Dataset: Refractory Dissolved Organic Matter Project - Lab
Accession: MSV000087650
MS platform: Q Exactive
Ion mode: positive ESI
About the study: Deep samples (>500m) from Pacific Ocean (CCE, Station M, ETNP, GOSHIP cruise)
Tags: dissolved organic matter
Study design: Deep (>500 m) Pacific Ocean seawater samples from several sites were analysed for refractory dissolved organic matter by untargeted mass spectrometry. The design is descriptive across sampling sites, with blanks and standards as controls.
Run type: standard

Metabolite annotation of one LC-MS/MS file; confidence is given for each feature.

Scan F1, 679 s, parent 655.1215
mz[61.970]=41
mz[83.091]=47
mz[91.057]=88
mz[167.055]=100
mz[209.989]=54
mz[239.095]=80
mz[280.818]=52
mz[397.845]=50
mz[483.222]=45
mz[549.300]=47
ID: Unassigned.

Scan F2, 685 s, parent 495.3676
mz[55.033]=12
mz[95.085]=7 <C7H11+>
mz[157.086]=21 <C8H13O3+>
mz[193.194]=7 <C14H25+>
mz[259.241]=11 <C19H31+>
mz[285.257]=15 <C21H33+>
mz[303.267]=70 <C21H35O+>
mz[313.252]=7
mz[325.288]=15
mz[345.278]=13 <C23H37O2+>
mz[353.282]=10
mz[361.273]=33 <C23H37O3+>
mz[363.288]=100 <C23H39O3+>
mz[367.298]=25 <C26H39O+>
mz[385.309]=39 <C26H41O2+>
mz[395.293]=18 <C27H39O2+>
mz[399.324]=42 <C27H43O2+ (loss of C2H8O4)>
mz[413.303]=9 <C27H41O3+ (loss of C2H10O3)>
mz[417.334]=14 <C27H45O3+ (loss of C2H6O3)>
mz[427.319]=20 <C28H43O3+ (loss of CH8O3)>
mz[445.329]=19 <C28H45O4+ (loss of CH6O2)>
mz[477.358]=10
ID: Ion C29H51O6+, likely [M+H]+ of C29H50O6; structure open.

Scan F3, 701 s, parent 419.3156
mz[57.070]=9 <C4H9+>
mz[71.085]=45 <C5H11+>
mz[85.101]=36 <C6H13+>
mz[149.023]=100 <C8H5O3+>
mz[167.033]=6 <C8H7O4+>
mz[419.321]=4
ID: Formula only (level 4): ion C26H43O4+; adduct uncertain.

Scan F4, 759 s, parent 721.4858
mz[125.096]=5 <C8H13O+>
mz[203.127]=9 <C10H19O4+>
mz[225.110]=48 <C10H18NaO4+>
mz[226.113]=5
mz[443.264]=4 <C23H39O8+>
mz[465.245]=62 <C23H38NaO8+>
mz[466.249]=13
mz[497.383]=13 <C29H53O6+>
mz[498.387]=4
mz[519.365]=100
mz[520.368]=29
mz[721.485]=65 <precursor>
ID: Ion C39H70NaO10+, likely [M+Na]+ of C39H70O10; structure open. Class: Glycerolipids.
Structure candidates for C39H70O10 [M+Na]+, most likely first: CCCCCCCCCCCCCCCC(=O)OCC(COC(=O)CCCCCCCC(=O)OC)OC(=O)CCCCCCCC(=O)OC (in silico), p=0.16; CCCCCCCCCCCCCCCC(=O)OC(COC(=O)CCCCCCCC(=O)OC)COC(=O)CCCCCCCC(=O)OC (in silico), p=0.05; something else, p=0.79

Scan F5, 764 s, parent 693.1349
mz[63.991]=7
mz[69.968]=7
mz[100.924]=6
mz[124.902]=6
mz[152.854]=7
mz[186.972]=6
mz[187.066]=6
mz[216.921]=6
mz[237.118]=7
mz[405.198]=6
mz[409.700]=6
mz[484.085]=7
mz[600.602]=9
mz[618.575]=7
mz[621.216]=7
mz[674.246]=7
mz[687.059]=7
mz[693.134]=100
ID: Unknown.

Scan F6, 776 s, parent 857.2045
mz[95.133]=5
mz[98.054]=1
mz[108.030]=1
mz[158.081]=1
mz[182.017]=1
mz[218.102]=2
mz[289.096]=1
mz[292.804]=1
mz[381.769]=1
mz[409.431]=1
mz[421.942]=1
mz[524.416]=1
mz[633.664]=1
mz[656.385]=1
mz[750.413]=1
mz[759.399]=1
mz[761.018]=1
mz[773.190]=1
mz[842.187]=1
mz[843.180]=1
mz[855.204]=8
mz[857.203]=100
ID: Not annotated.

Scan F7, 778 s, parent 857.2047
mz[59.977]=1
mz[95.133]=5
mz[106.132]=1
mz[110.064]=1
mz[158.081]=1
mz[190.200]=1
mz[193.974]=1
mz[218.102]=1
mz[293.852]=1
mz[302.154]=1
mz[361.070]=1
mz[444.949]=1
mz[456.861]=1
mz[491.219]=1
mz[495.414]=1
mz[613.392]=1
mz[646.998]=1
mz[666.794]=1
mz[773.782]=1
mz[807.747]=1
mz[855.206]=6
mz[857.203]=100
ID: Not annotated.

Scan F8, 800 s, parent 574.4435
mz[63.939]=2
mz[334.235]=29 <C18H33NNaO3+>
mz[335.238]=5
mz[346.235]=1
mz[348.251]=1
mz[574.443]=100 <precursor>
ID: Ion C33H61NNaO5+, likely [M+Na]+ of C33H61NO5; structure open.
Structure candidates for C33H61NO5 [M+Na]+, most likely first: CC(C)CCCCCCCC=CCCC(=O)OC(CCCCCCCCCCC(C)C)CC(=O)NCC(=O)O, p=0.24; 2-[8-[(Z)-pentadec-9-enoyl]oxyhexadecanoylamino]acetic acid, CCCCCC=CCCCCCCCC(=O)OC(CCCCCCCC)CCCCCCC(=O)NCC(=O)O, p=0.13; something else, p=0.63

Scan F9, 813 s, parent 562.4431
mz[320.218]=1 <C17H31NNaO3+>
mz[334.234]=16 <C18H33NNaO3+>
mz[335.238]=1
mz[348.250]=3 <C19H35NNaO3+>
mz[562.443]=100 <precursor>
ID: Ion C32H61NNaO5+, likely [M+Na]+ of C32H61NO5; structure open.
Structure candidates for C32H61NO5 [M+Na]+, most likely first: 2-(8-tetradecanoyloxyhexadecanoylamino)acetic acid, CCCCCCCCCCCCCC(=O)OC(CCCCCCCC)CCCCCCC(=O)NCC(=O)O, p=0.14; CC(C)CCCCCCCCCCC(=O)OC(CCCCCCCCCCC(C)C)CC(=O)NCC(=O)O, p=0.07; CCCCCCCCCCCCCC(=O)OC(CCCCCCCCCCCCC)CC(=O)NCC(=O)O (in silico), p=0.06; something else, p=0.73

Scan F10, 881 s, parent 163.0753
mz[105.033]=44 <C7H5O+ (loss of C3H6O)>
mz[107.085]=3 <C8H11+ (loss of C2O2)>
mz[116.966]=6
mz[117.069]=2 <C9H9+ (loss of CH2O2)>
mz[121.064]=3 <C8H9O+ (loss of C2H2O)>
mz[133.028]=2
mz[135.042]=2
mz[135.080]=6 <C9H11O+ (loss of CO)>
mz[135.116]=2
mz[139.982]=36
mz[145.007]=2
mz[145.064]=7 <C10H9O+ (loss of H2O)>
mz[145.100]=1
mz[163.075]=100 <precursor>
ID: Ion formula C10H11O2+; adduct and structure open.
Structure candidates for C10H10O2 [M+H]+, most likely first: Allyl benzoate, C=CCOC(=O)c1ccccc1, p=0.28; Benzoylacetone, CC(=O)CC(=O)c1ccccc1, p=0.17; something else, p=0.55

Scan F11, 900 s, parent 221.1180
mz[133.100]=7 <C10H13+ (loss of C3H4O3)>
mz[147.080]=8 <C10H11O+ (loss of C3H6O2)>
mz[157.100]=4 <C12H13+ (loss of CH2O2 + H2O)>
mz[161.060]=13 <C10H9O2+ (loss of C3H8O)>
mz[161.096]=21 <C11H13O+ (loss of C2H4O2)>
mz[161.132]=8
mz[163.075]=4 <C10H11O2+ (loss of C3H6O)>
mz[165.054]=14 <C9H9O3+ (loss of C4H8)>
mz[175.074]=5 <C11H11O2+ (loss of C2H6O)>
mz[175.112]=14 <C12H15O+ (loss of CH2O2)>
mz[175.147]=7
mz[179.070]=5 <C10H11O3+ (loss of C3H6)>
mz[179.106]=17 <C11H15O2+ (loss of C2H2O)>
mz[189.054]=6
mz[189.090]=8 <C12H13O2+ (loss of CH4O)>
mz[193.085]=6 <C11H13O3+ (loss of C2H4)>
mz[193.122]=6 <C12H17O2+ (loss of CO)>
mz[193.158]=4
mz[203.070]=8
mz[203.106]=13 <C13H15O2+ (loss of H2O)>
mz[203.142]=8
mz[221.115]=100 <precursor>
ID: Ion formula C13H17O3+; adduct and structure open.

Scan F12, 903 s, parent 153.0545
mz[52.979]=2
mz[60.053]=1
mz[81.070]=2 <C6H9+ (loss of C2O3)>
mz[91.957]=1
mz[93.070]=4
mz[95.048]=2 <C6H7O+ (loss of C2H2O2)>
mz[97.065]=3 <C6H9O+ (loss of C2O2)>
mz[107.049]=3 <C7H7O+ (loss of CH2O2)>
mz[107.085]=7
mz[109.064]=7 <C7H9O+ (loss of CO2)>
mz[109.101]=3
mz[111.043]=30 <C6H7O2+ (loss of C2H2O)>
mz[111.080]=8
mz[121.028]=3 <C7H5O2+ (loss of CH4O)>
mz[125.059]=45 <C7H9O2+ (loss of CO)>
mz[125.095]=6
mz[135.044]=8 <C8H7O2+ (loss of H2O)>
mz[135.080]=7
mz[135.116]=3
mz[153.055]=100 <precursor>
ID: Ion formula C8H9O3+; adduct and structure open.

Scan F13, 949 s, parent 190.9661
mz[129.010]=3
mz[146.976]=13 <C6H5Cl2+ (loss of CO2)>
mz[172.955]=43 <C7H3Cl2O+ (loss of H2O)>
mz[190.966]=100 <precursor>
ID: Ion C7H5Cl2O2+, likely [M+H]+ of C7H4Cl2O2; structure open. Class: Benzene and substituted derivatives.
Structure candidates for C7H4Cl2O2 [M+H]+, most likely first: 2,4-Dichlorobenzoic acid, O=C(O)c1ccc(Cl)cc1Cl, p=0.21; 2,6-dichlorobenzoic acid, O=C(O)c1c(Cl)cccc1Cl, p=0.10; 2,5-dichlorobenzoic acid, O=C(O)c1cc(Cl)ccc1Cl, p=0.09; 3,4-dichlorobenzoic acid, O=C(O)c1ccc(Cl)c(Cl)c1, p=0.05; 2,3-dichlorobenzoic acid, O=C(O)c1cccc(Cl)c1Cl, p=0.05; something else, p=0.50
